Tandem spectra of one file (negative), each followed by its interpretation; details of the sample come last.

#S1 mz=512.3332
438.300 (100, C21H45NO6P-), 349.215 (1)
Annotation: Composition C24H51NO8P-; not identified further. Another ion of the same compound would help confirm this. (p = 0.95). RT 3.3 min. Collision energy 30.

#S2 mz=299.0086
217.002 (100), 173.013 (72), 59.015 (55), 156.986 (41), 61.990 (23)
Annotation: Unassigned. RT 3.3 min. Collision energy 30.

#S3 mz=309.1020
90.986 (100, C2H3O2S-), 61.988 (63), 80.966 (47, HO3S-), 63.963 (19), 208.131 (11), 230.893 (9), 227.127 (9, C12H19O4-), 84.023 (8), 178.966 (8, C4H3O6S-), 44.999 (5, CHO2-), 59.017 (4), 127.114 (2)
Annotation: Composition C12H21O7S-; not identified further. Class: Fatty Acyls. (p = 1.00). RT 3.3 min. Collision energy 30.

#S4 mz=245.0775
41.999 (100, CNO-), 45.036 (9, C2H5O-), 84.047 (6), 153.029 (6, C6H5N2O3-), 128.041 (4), 127.052 (4), 82.030 (3), 43.019 (3)
Annotation: Likely formula C9H14N2O6 ([M-H]-, ion C9H13N2O6-). Class: Carboxylic acids and derivatives. (p = 0.95). RT 3.3 min. Collision energy 30.
Possible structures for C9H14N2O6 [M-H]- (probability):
  0.19 CCOC(=O)C(=O)NC(CCC(N)=O)C(=O)O (in silico)
  0.81 none of these

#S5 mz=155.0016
79.959 (100), 94.981 (35, CH3O3S-), 59.015 (14, C2H3O2-), 155.004 (3), 136.991 (2), 80.969 (1), 76.974 (1)
Annotation: Composition C3H7O5S-; not identified further. Class: Organic sulfonic acids and derivatives. (p = 1.00). RT 3.4 min. Collision energy 30.

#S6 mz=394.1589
350.134 (100, C16H20N3O6-), 214.086 (23, C13H12NO2-), 146.058 (20), 164.074 (19), 160.077 (15, C10H10NO-), 158.090 (15), 288.139 (15), 145.059 (14), 204.067 (10, C11H10NO3-), 74.024 (7, C2H4NO2-), 72.008 (7), 61.992 (7), 167.046 (7, C7H7N2O3-), 275.107 (6), 203.083 (5, C11H11N2O2-), 202.076 (5), 127.049 (4), 114.021 (4), 231.113 (3), 221.080 (3), 147.045 (2)
Annotation: Likely formula C18H25N3O7 ([M-H]-, ion C18H24N3O7-). (p = 0.97). RT 3.5 min. Collision energy 30.
Possible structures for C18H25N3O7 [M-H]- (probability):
  0.20 Glu-Phe-Thr, CC(O)C(NC(=O)C(Cc1ccccc1)NC(=O)C(N)CCC(=O)O)C(=O)O
  0.80 none of these

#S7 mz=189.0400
99.009 (100, C4H3O3-), 86.001 (62), 129.019 (47, C5H5O4-), 113.995 (12), 68.999 (9, C3HO2-), 71.012 (9, C3H3O2-), 98.000 (9), 96.994 (8, C4HO3-), 73.031 (7, C3H5O2-), 58.006 (7), 41.004 (4, C2HO-), 70.004 (2), 101.025 (2), 145.021 (1), 59.020 (1)
Annotation: Composition C7H9O6-; not identified further. (p = 0.91). RT 3.6 min. Collision energy 30.

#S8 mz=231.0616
41.999 (100, CNO-), 128.036 (10, C5H6NO3-), 171.016 (9), 84.046 (8, C4H6NO-), 59.010 (3)
Annotation: Ion formula probably C8H11N2O6-. (p = 0.52). RT 3.7 min. Collision energy 30.

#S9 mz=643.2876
643.291 (100, C31H48O12P- precursor), 152.998 (4), 327.233 (4), 315.044 (3), 241.011 (2, C6H10O8P-), 333.063 (1, C16H13O8-), 283.245 (1, C21H31-), 516.976 (1), 229.198 (1, C17H25-)
Annotation: [M-H]- of LPI 22:6, C31H49O12P (rule-based lipid annotation). RT 3.7 min. Collision energy 30.

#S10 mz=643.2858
643.292 (100, C31H48O12P- precursor), 152.994 (4), 315.052 (3, C16H11O7-), 327.234 (3, C22H31O2-), 283.243 (2, C21H31-), 241.013 (1), 333.056 (1), 223.003 (1)
Annotation: LPI 22:6, C31H49O12P, [M-H]-; lysophosphatidylinositol by its class-specific fragments. RT 3.7 min. Collision energy 30.

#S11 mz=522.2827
435.251 (100, C21H40O7P-), 152.995 (53, C3H6O5P-), 78.959 (4, O3P-)
Annotation: Lipid LPS 18:1 (C24H46NO9P, [M-H]-); chains and positions are not fixed. (p = 0.91). RT 3.8 min. Collision energy 30.

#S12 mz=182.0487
79.958 (100), 80.965 (12, HO3S-), 136.990 (11, C3H5O4S-)
Annotation: Likely formula C5H13NO4S ([M-H]-, ion C5H12NO4S-). Class: Organic sulfonic acids and derivatives. (p = 0.98). RT 3.8 min. Collision energy 30.
Possible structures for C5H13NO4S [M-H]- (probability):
  0.14 CN(C)C(O)CCS(=O)(=O)O (in silico)
  0.86 none of these

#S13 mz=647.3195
647.320 (100, C31H52O12P- precursor), 331.264 (2, C22H35O2-), 467.245 (2), 315.048 (1), 241.011 (1, C6H10O8P-), 152.994 (1, C3H6O5P-), 619.316 (1)
Annotation: Lipid: LPI 22:4 (C31H53O12P, [M-H]-). RT 3.8 min. Collision energy 30.

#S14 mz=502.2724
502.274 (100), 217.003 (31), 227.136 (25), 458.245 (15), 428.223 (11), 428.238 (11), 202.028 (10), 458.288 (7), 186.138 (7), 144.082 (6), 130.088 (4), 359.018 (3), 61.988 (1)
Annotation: Unassigned. RT 3.9 min. Collision energy 30.

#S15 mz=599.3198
599.322 (100, C27H52O12P- precursor), 283.264 (3, C18H35O2-), 419.255 (2, C21H40O6P-), 152.997 (2, C3H6O5P-), 315.049 (2), 241.013 (2)
Annotation: [M-H]- of LPI 18:0, C27H53O12P (rule-based lipid annotation). RT 3.9 min. Collision energy 30.

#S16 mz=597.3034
597.303 (100, C27H50O12P- precursor), 241.010 (6, C6H10O8P-), 281.249 (5, C18H33O2-), 417.239 (5, C21H38O6P-), 152.995 (3, C3H6O5P-), 315.038 (2), 258.143 (2)
Annotation: Lipid: LPI 18:1 (C27H51O12P, [M-H]-). RT 3.9 min. Collision energy 30.

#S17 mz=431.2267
228.105 (100, C14H14NO2-), 114.057 (73, C5H8NO2-), 387.234 (57), 59.014 (18, C2H3O2-), 87.056 (10, C3H7N2O-), 316.168 (9, C17H22N3O3-), 61.989 (8), 186.123 (2)
Annotation: Likely formula C22H32N4O5 ([M-H]-, ion C22H31N4O5-). Class: Polypeptides. (p = 0.98). RT 4.1 min. Collision energy 30.
Possible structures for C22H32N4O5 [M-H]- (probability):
  0.08 CC(N)C(=O)NC(C(=O)NC(Cc1ccccc1)C(=O)N1CCCC1C(=O)O)C(C)C (in silico)
  0.08 CC(N)C(=O)NC(Cc1ccccc1)C(=O)NC(C(=O)N1CCCC1C(=O)O)C(C)C (in silico)
  0.84 none of these

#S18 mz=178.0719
60.993 (100, CHO3-), 59.015 (16, C2H3O2-), 61.019 (6), 58.006 (5), 60.019 (2)
Annotation: Composition C6H12NO5-; not identified further. (p = 0.99). RT 4.3 min. Collision energy 30.

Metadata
Instrument: ABI Sciex 6600 TripleTOF
Preparation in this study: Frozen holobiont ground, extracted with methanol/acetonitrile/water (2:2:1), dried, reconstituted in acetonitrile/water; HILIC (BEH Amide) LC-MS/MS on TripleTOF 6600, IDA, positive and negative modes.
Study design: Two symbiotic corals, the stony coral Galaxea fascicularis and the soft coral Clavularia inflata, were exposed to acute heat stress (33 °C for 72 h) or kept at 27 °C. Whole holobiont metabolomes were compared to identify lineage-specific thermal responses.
Method: HILIC, negative mode
Run type: pooled QC
Run details: material: Holobiont; chromatography: HILIC; ACQUITY UPLC BEH Amide (100 x 2.1mm,1.7um)
Study: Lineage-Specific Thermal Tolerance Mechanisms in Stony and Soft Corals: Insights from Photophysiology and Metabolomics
